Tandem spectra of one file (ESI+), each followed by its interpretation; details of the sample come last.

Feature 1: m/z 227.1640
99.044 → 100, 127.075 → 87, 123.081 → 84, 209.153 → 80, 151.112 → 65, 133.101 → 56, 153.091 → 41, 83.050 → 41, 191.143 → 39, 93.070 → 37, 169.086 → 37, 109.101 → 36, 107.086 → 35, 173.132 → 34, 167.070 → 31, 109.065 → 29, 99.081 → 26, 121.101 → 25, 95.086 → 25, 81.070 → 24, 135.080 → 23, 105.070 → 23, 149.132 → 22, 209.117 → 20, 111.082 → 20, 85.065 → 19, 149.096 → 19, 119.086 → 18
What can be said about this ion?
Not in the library, but it fragments like 7-methylidene-10-oxo-4-propan-2-ylundec-5-enoic acid (C=C(C=CC(CCC(=O)O)C(C)C)CCC(C)=O) offset by -26.0157 = -C2H2. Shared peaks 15, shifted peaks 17. Ion C13H23O3+, neutral C13H22O3. Treat the relationship as a lead only. Observed at 2.2 min.
Peaks: 81.070: C6H9+; 83.050: C5H7O+; 85.065: C5H9O+; 93.070: C7H9+; 95.086: C7H11+; 99.044: C5H7O2+; 105.070: C8H9+; 107.086: C8H11+; 109.065: C7H9O+; 109.101: C8H13+; 119.086: C9H11+; 127.075: C7H11O2+; 133.101: C10H13+ loss of C3H10O3; 149.096: C10H13O+ loss of C3H10O2; 149.132: C11H17+ loss of C2H6O3; 151.112: C10H15O+ loss of C3H8O2; 153.091: C9H13O2+ loss of C4H10O; 173.132: C13H17+ loss of 3 H2O; 191.143: C13H19O+ loss of 2 H2O; 209.153: C13H21O2+ loss of H2O

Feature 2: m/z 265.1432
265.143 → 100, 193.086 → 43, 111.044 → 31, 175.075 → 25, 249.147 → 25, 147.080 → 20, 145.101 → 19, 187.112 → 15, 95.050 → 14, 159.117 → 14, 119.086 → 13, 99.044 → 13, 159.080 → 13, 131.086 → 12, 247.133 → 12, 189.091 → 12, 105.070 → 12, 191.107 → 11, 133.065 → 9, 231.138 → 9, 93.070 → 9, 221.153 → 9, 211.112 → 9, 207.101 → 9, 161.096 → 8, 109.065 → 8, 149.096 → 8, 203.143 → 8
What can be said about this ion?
Ion formula C15H21O4+; adduct and structure open. (p = 1.00). Observed at 2.2 min.
Peaks: 93.070: C7H9+; 95.050: C6H7O+; 99.044: C5H7O2+; 105.070: C8H9+; 109.065: C7H9O+; 111.044: C6H7O2+; 119.086: C9H11+; 131.086: C10H11+; 133.065: C9H9O+; 145.101: C11H13+; 147.080: C10H11O+; 149.096: C10H13O+; 159.080: C11H11O+; 159.117: C12H15+; 161.096: C11H13O+; 175.075: C11H11O2+ loss of C4H10O2; 187.112: C13H15O+ loss of C2H6O3; 189.091: C12H13O2+ loss of C3H8O2; 191.107: C12H15O2+ loss of C3H6O2; 193.086: C11H13O3+ loss of C4H8O; 203.143: C14H19O+ loss of CH2O3; 207.101: C12H15O3+ loss of C3H6O; 211.112: C15H15O+ loss of 3 H2O; 221.153: C14H21O2+ loss of CO2; 247.133: C15H19O3+ loss of H2O; 265.143: precursor

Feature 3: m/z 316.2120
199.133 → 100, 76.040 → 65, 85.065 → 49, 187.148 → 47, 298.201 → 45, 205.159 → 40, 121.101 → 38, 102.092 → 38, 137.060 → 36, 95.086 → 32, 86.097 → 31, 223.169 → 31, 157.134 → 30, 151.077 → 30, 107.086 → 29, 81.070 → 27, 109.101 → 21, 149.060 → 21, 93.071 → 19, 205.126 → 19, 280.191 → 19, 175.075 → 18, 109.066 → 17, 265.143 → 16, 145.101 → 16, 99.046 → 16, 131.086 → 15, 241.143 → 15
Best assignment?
Likely formula C16H29NO5 ([M+H]+, ion C16H30NO5+). (p = 0.93). Observed at 2.2 min.
Chance of each structure for C16H29NO5 [M+H]+: 14-(carboxymethylamino)-14-oxotetradecanoic acid, O=C(O)CCCCCCCCCCCCC(=O)NCC(=O)O (in silico): 0.11; something else: 0.89
Peaks: 76.040: C2H6NO2+; 81.070: C6H9+; 85.065: C5H9O+; 86.097: C5H12N+; 95.086: C7H11+; 102.092: C5H12NO+; 107.086: C8H11+; 109.101: C8H13+; 131.086: C10H11+; 137.060: C8H9O2+; 145.101: C11H13+; 149.060: C9H9O2+; 187.148: C14H19+; 199.133: C11H19O3+; 205.159: C14H21O+; 223.169: C14H23O2+ loss of C2H7NO3; 241.143: C13H21O4+ loss of C3H9NO; 280.191: C16H26NO3+ loss of 2 H2O; 298.201: C16H28NO4+ loss of H2O

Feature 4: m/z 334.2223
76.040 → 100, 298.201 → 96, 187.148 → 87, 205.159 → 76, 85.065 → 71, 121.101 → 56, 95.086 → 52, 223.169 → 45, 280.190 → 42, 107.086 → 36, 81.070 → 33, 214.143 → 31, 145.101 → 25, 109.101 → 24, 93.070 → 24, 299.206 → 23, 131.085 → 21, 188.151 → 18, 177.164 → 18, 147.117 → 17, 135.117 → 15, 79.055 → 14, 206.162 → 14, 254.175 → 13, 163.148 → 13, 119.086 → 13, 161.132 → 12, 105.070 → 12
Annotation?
Likely formula C16H31NO6 ([M+H]+, ion C16H32NO6+). Class: Carboxylic acids and derivatives. (p = 0.98). Observed at 2.2 min.
Chance of each structure for C16H31NO6 [M+H]+: O=C(O)CNC(=O)CCCCCCCC(O)C(O)CCCCO (in silico): 0.13; something else: 0.87
Peaks: 76.040: C2H6NO2+; 79.055: C6H7+; 81.070: C6H9+; 85.065: C5H9O+; 93.070: C7H9+; 95.086: C7H11+; 105.070: C8H9+; 107.086: C8H11+; 109.101: C8H13+; 119.086: C9H11+; 131.085: C10H11+; 135.117: C10H15+; 145.101: C11H13+; 147.117: C11H15+; 161.132: C12H17+; 163.148: C12H19+; 177.164: C13H21+; 187.148: C14H19+; 205.159: C14H21O+; 214.143: C11H20NO3+; 223.169: C14H23O2+; 254.175: C14H24NO3+ loss of C2H8O3; 280.190: C16H26NO3+ loss of 3 H2O; 298.201: C16H28NO4+ loss of 2 H2O

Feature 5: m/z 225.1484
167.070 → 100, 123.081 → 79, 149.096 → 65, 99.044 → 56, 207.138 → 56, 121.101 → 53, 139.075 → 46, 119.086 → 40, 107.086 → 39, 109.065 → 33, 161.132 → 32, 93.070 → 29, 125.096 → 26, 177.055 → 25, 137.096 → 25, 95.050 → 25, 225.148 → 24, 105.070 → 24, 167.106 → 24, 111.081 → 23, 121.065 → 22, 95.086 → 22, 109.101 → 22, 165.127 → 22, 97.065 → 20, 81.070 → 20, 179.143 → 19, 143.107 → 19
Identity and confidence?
Ion formula C13H21O3+; adduct and structure open. (p = 1.00). Observed at 2.1 min.
Peaks: 81.070: C6H9+; 93.070: C7H9+; 95.050: C6H7O+; 95.086: C7H11+; 97.065: C6H9O+; 99.044: C5H7O2+; 105.070: C8H9+; 107.086: C8H11+; 109.065: C7H9O+; 109.101: C8H13+; 111.081: C7H11O+; 119.086: C9H11+; 121.065: C8H9O+; 137.096: C9H13O+ loss of C4H8O2; 139.075: C8H11O2+ loss of C5H10O; 143.107: C8H15O2+ loss of C5H6O; 149.096: C10H13O+ loss of C3H8O2; 161.132: C12H17+ loss of CH2O2 + H2O; 165.127: C11H17O+ loss of C2H4O2; 167.070: C9H11O3+ loss of C4H10; 167.106: C10H15O2+ loss of C3H6O; 179.143: C12H19O+ loss of CH2O2; 207.138: C13H19O2+ loss of H2O; 225.148: precursor

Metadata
Listed for the study as a whole: Homo sapiens, environmental samples
Mass spectrometer: Orbitrap (Q-Exactive)
Study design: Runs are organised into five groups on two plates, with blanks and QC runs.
Preparation in this study: Swab samples analysed by untargeted LC-MS/MS on a Q-Exactive Orbitrap.
Material: swab
